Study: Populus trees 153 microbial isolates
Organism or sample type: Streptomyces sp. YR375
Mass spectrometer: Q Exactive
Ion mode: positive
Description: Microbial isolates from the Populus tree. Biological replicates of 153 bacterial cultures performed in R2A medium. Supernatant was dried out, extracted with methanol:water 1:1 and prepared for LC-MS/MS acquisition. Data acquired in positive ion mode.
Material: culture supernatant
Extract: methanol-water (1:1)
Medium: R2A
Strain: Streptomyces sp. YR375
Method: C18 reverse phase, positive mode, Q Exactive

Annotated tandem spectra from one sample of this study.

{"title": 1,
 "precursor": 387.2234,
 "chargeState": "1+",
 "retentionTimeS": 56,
 "peak_list": {"116.0706": [20, "C5H10NO2+"], "129.1024": [7, "C6H13N2O+"], "155.0816": [9, "C7H11N2O2+"], "155.1179": [9, "C8H15N2O+"], "156.1019": [7, "C8H14NO2+"], "183.1128": [9, "C9H15N2O2+"], "187.1078": [14, "C8H15N2O3+"], "199.1078": [12, "C9H15N2O3+"], "213.1235": [14, "C10H17N2O3+"], "217.1185": [100, "C9H17N2O4+"], "227.1390": [9, "C11H19N2O3+"], "231.0977": [12, "C9H15N2O5+"], "254.1499": [8, "C12H20N3O3+"], "256.1292": [23, "C11H18N3O4+"], "272.1719": 11, "274.1394": [29, "C11H20N3O5+"], "326.2076": [9, "C16H28N3O4+ (loss of CH3NO2)"], "343.2339": [14, "C16H31N4O4+ (loss of CO2)"]}}
Interpretation: Likely formula C17H30N4O6 ([M+H]+, ion C17H31N4O6+).

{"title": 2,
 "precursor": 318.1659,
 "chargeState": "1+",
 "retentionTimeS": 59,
 "peak_list": {"116.0706": 4, "124.0394": 2, "129.1023": 2, "130.0500": 2, "132.1020": [33, "C6H14NO2+"], "141.0659": [26, "C6H9N2O2+"], "159.0766": [100, "C6H11N2O3+"], "160.0799": 2, "169.0612": 3, "173.1286": [9, "C8H17N2O2+"], "187.0714": [44, "C7H11N2O4+"], "189.1235": 3, "199.0603": [5, "C9H11O5+"], "201.1234": [9, "C9H17N2O3+"], "203.1393": [6, "C9H19N2O3+"], "229.1187": 4, "247.1289": [9, "C10H19N2O5+ (loss of C3H5NO)"], "254.1503": [5, "C12H20N3O3+ (loss of CH2O2 + H2O)"]}}
Interpretation: Likely formula C13H23N3O6 ([M+H]+, ion C13H24N3O6+).

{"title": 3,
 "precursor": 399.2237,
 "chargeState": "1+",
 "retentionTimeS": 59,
 "peak_list": {"110.0714": 4, "116.0708": 3, "127.0867": [6, "C6H11N2O+"], "132.0656": [8, "C5H10NO3+"], "155.0817": [12, "C7H11N2O2+"], "156.0771": 4, "183.1130": [5, "C9H15N2O2+"], "229.1186": [100, "C10H17N2O4+"], "230.1226": 5, "268.1657": 3, "286.1400": [19, "C12H20N3O5+"], "315.1342": 4}}
Interpretation: Likely formula C18H30N4O6 ([M+H]+, ion C18H31N4O6+). Class: Polypeptides.

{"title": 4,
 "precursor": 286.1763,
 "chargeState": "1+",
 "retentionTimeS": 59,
 "peak_list": {"110.0714": 3, "116.0707": [43, "C5H10NO2+"], "127.0867": [100, "C6H11N2O+"], "128.0707": [10, "C6H10NO2+"], "128.0900": 3, "143.1181": [6, "C7H15N2O+"], "155.0816": [78, "C7H11N2O2+"], "156.0851": 3, "169.1337": 3, "171.1129": 4, "173.0923": [50, "C7H13N2O3+"], "184.0970": 3, "227.1392": [6, "C11H19N2O3+ (loss of C2H5NO)"], "229.1549": [27, "C11H21N2O3+ (loss of C2H3NO)"], "241.1551": 3, "269.1129": 5, "269.1496": [5, "C13H21N2O4+ (loss of NH3)"], "286.1760": [13, "C13H24N3O4+ precursor"]}}
Interpretation: Likely formula C13H23N3O4 ([M+H]+, ion C13H24N3O4+). Class: Polypeptides.
Candidates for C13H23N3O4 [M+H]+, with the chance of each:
- 0.20 Gly-Pro-Ile, CCC(C)C(NC(=O)C1CCCN1C(=O)CN)C(=O)O
- 0.17 Gly-Pro-Leu, CC(C)CC(NC(=O)C1CCCN1C(=O)CN)C(=O)O
- 0.63 none of these

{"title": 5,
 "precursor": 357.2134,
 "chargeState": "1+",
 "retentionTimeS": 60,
 "peak_list": {"116.0707": [84, "C5H10NO2+"], "129.1023": [11, "C6H13N2O+"], "130.0499": [16, "C5H8NO3+"], "147.0765": [49, "C5H11N2O3+"], "173.0922": [69, "C7H13N2O3+"], "183.1493": [100, "C10H19N2O+"], "187.1078": [18, "C8H15N2O3+"], "209.0922": [25, "C10H13N2O3+"], "211.1442": [41, "C11H19N2O2+"], "215.1392": [54, "C10H19N2O3+"], "226.1186": [29, "C10H16N3O3+"], "227.1028": [21, "C10H15N2O4+"], "243.1342": [43, "C11H19N2O4+"], "244.1293": [28, "C10H18N3O4+"], "245.1134": [93, "C10H17N2O5+"], "260.1606": [14, "C11H22N3O4+ (loss of C5H7NO)"], "340.1866": [12, "C16H26N3O5+ (loss of NH3)"], "357.2133": [53, "C16H29N4O5+ precursor"]}}
Interpretation: Likely formula C16H28N4O5 ([M+H]+, ion C16H29N4O5+).

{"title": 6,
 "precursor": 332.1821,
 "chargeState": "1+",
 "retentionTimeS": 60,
 "peak_list": {"102.0550": [7, "C4H8NO2+"], "118.0863": [5, "C5H12NO2+"], "127.0867": 3, "128.1071": 3, "132.1020": [6, "C6H14NO2+"], "155.0816": [12, "C7H11N2O2+"], "169.0972": 3, "173.0922": [41, "C7H13N2O3+"], "187.1078": [100, "C8H15N2O3+"], "188.1113": 4, "197.1285": 3, "199.1806": [34, "C11H23N2O+"], "201.0870": [25, "C8H13N2O4+"], "201.1235": 3, "215.1029": [15, "C9H15N2O4+"], "219.1342": [5, "C9H19N2O4+"], "227.1756": [8, "C12H23N2O2+"], "243.1342": [6, "C11H19N2O4+ (loss of C3H7NO2)"]}}
Interpretation: Likely formula C14H25N3O6 ([M+H]+, ion C14H26N3O6+).

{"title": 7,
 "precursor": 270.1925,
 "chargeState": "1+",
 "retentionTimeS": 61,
 "peak_list": {"118.0863": [10, "C5H12NO2+"], "182.1654": 1, "183.1129": [34, "C9H15N2O2+ (loss of C3H9N3)"], "183.1493": [3, "C10H19N2O+ (loss of C2H5N3O)"], "184.1164": 2, "210.1601": [3, "C11H20N3O+ (loss of CH4N2O)"], "211.1080": 3, "211.1442": [37, "C11H19N2O2+ (loss of CH5N3)"], "212.1477": 2, "228.1705": 1, "229.0820": 2, "229.1184": 16, "230.1217": 1, "236.1394": 1, "253.1660": [14, "C12H21N4O2+ (loss of NH3)"], "254.1696": 1, "270.1925": [100, "C12H24N5O2+ precursor"]}}
Interpretation: Likely formula C12H23N5O2 ([M+H]+, ion C12H24N5O2+). Class: Carboxylic acids and derivatives.
Candidates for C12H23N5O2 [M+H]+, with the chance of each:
- 0.50 cyclo(L-Leu-Arg), CC(C)CC1NC(=O)C(CCCNC(=N)N)NC1=O
- 0.06 CCC(C)C1NC(=O)C(CCCNC(=N)N)NC1=O (in silico)
- 0.44 none of these

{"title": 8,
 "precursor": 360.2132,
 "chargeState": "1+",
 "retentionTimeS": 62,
 "peak_list": {"116.0708": 4, "185.0922": [4, "C8H13N2O3+"], "185.1650": 3, "199.1806": [100, "C11H23N2O+"], "200.1840": 7, "227.1756": [18, "C12H23N2O2+"], "245.1288": 2, "247.1290": [15, "C10H19N2O5+"]}}
Interpretation: Likely formula C16H29N3O6 ([M+H]+, ion C16H30N3O6+).

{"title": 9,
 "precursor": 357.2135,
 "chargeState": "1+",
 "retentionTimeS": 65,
 "peak_list": {"116.0707": [57, "C5H10NO2+"], "129.1023": [8, "C6H13N2O+"], "155.0816": [6, "C7H11N2O2+"], "157.1337": [11, "C8H17N2O+"], "173.0922": [100, "C7H13N2O3+"], "183.1493": [13, "C10H19N2O+"], "185.1286": [14, "C9H17N2O2+"], "187.1078": [53, "C8H15N2O3+"], "209.0921": [9, "C10H13N2O3+"], "215.1392": [18, "C10H19N2O3+"], "226.1187": [9, "C10H16N3O3+"], "232.1447": [12, "C13H18N3O+"], "242.1501": [9, "C11H20N3O3+"], "243.1341": [12, "C11H19N2O4+"], "244.1294": [34, "C10H18N3O4+"], "245.1134": [23, "C10H17N2O5+"], "276.0868": 7, "357.2129": [18, "C16H29N4O5+ precursor"]}}
Interpretation: Likely formula C16H28N4O5 ([M+H]+, ion C16H29N4O5+).

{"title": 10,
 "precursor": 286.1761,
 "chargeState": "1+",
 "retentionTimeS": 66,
 "peak_list": {"116.0707": [94, "C5H10NO2+"], "127.0867": [98, "C6H11N2O+"], "128.0705": [7, "C6H10NO2+"], "141.1024": [11, "C7H13N2O+"], "143.0816": [7, "C6H11N2O2+"], "144.1020": [21, "C7H14NO2+"], "155.0816": [90, "C7H11N2O2+"], "169.0974": [17, "C8H13N2O2+"], "171.1130": [9, "C8H15N2O2+"], "173.0923": [100, "C7H13N2O3+"], "196.0971": [7, "C10H14NO3+ (loss of C3H10N2O)"], "197.0924": [10, "C9H13N2O3+ (loss of C4H11NO)"], "211.1079": [93, "C10H15N2O3+ (loss of C3H9NO)"], "212.1111": 7, "223.1077": [7, "C11H15N2O3+ (loss of C2H9NO)"], "229.1549": [25, "C11H21N2O3+ (loss of C2H3NO)"], "269.1133": 8, "286.1763": [51, "C13H24N3O4+ precursor"]}}
Interpretation: Likely formula C13H23N3O4 ([M+H]+, ion C13H24N3O4+).

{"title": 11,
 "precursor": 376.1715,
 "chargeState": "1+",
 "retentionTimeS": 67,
 "peak_list": {"102.0551": [9, "C4H8NO2+"], "116.0708": 3, "129.1024": 3, "130.0500": [4, "C5H8NO3+"], "132.1021": [14, "C6H14NO2+"], "172.0607": 3, "181.0610": [28, "C8H9N2O3+"], "185.0558": [5, "C7H9N2O4+"], "197.1287": 4, "199.0715": [20, "C8H11N2O4+"], "201.1235": 3, "217.0822": [100, "C8H13N2O5+"], "218.0857": 4, "243.1342": [9, "C11H19N2O4+"], "245.0771": [42, "C9H13N2O6+"], "294.1454": [4, "C14H20N3O4+ (loss of CH6O4)"], "298.1400": 3, "359.1704": 4}}
Interpretation: Likely formula C15H25N3O8 ([M+H]+, ion C15H26N3O8+).

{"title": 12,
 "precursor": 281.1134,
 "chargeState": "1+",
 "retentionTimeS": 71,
 "peak_list": {"120.0809": [100, "C8H10N+"], "121.0842": 4, "130.0653": [3, "C9H8N+"], "136.0759": 4, "166.0864": [93, "C9H12NO2+"], "167.0897": 4, "175.0867": [6, "C10H11N2O+"], "189.1023": [8, "C11H13N2O+ (loss of C2H4O4)"], "190.0863": [2, "C11H12NO2+ (loss of C2H5NO3)"], "200.0707": [10, "C12H10NO2+ (loss of CH7NO3)"], "217.0974": [4, "C12H13N2O2+ (loss of CH2O2 + H2O)"], "218.0814": [7, "C12H12NO3+ (loss of CH5NO2)"], "221.0923": [6, "C11H13N2O3+ (loss of C2H4O2)"], "235.1080": [96, "C12H15N2O3+ (loss of CH2O2)"], "236.1115": 7, "246.0764": [6, "C13H12NO4+ (loss of H2O + NH3)"], "263.1027": [5, "C13H15N2O4+ (loss of H2O)"], "281.1135": [21, "C13H17N2O5+ precursor"]}}
Interpretation: Level 3: C13H16N2O5 | [M+H]+ | Asp-Phe or isomer | NC(CC(=O)O)C(O)=NC(Cc1ccccc1)C(=O)O. Compound class: Organic acids and derivatives > Carboxylic acids and derivatives.
